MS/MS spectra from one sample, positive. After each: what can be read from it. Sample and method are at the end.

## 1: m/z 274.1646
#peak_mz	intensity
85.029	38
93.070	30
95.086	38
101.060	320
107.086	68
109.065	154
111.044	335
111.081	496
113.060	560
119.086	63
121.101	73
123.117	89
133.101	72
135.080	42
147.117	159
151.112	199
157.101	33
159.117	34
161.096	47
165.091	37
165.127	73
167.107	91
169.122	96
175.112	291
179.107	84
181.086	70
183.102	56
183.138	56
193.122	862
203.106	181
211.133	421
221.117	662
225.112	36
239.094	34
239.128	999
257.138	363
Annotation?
Fragments: 239.128 C13H19O4+, 221.117 C13H17O3+, 193.122 C12H17O2+. The ion is C13H24NO5+. (p = 1.00). It comes off at 301 s.

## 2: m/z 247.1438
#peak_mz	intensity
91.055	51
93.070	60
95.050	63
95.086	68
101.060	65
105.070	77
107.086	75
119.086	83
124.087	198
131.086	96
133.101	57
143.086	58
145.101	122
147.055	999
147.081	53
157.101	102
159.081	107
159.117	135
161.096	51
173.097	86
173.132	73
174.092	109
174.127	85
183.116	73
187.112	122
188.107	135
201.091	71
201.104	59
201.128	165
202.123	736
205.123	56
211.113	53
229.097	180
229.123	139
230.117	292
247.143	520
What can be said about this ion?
The ion is C14H19N2O2+. (p = 1.00). It comes off at 302 s.

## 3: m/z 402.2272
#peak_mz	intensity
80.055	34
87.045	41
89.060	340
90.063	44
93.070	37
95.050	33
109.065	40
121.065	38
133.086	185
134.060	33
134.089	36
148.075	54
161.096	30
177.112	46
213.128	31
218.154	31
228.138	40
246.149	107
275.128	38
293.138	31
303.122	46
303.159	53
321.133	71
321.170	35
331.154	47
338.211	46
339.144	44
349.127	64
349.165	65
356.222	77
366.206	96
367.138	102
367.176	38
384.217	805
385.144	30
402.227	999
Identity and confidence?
Ion C23H32NO5+, likely [M+H]+ of C23H31NO5; structure open. (p = 0.79). It comes off at 304 s.

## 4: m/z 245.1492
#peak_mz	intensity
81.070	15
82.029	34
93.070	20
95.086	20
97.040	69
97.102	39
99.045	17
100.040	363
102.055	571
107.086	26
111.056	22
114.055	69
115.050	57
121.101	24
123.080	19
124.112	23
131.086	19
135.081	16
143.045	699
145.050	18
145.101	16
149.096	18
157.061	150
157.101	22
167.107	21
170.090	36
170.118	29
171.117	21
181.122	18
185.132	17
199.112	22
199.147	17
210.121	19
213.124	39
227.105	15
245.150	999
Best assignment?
Main product ions: 143.045 C5H7N2O3+, 102.055 C4H8NO2+. The ion is C11H21N2O4+. (p = 0.99). It comes off at 305 s.

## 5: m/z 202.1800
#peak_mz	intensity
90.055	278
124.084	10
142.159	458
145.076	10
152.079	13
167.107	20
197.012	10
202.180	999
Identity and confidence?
Fragments: 142.159 C9H20N+, 90.055 C3H8NO2+. Ion C11H24NO2+, likely [M+H]+ of C11H23NO2; structure open. Class: Carboxylic acids and derivatives. (p = 0.97). It comes off at 306 s.

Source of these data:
Source given for the study: environmental samples
Instrument: Q Exactive
Method: C18 reverse phase, Q Exactive
Extract: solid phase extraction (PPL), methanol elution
Depth (m): 12.1
Setting: nearshore
Material: seawater dissolved organic matter
Title: DOM samples from Aruba 2019
Repository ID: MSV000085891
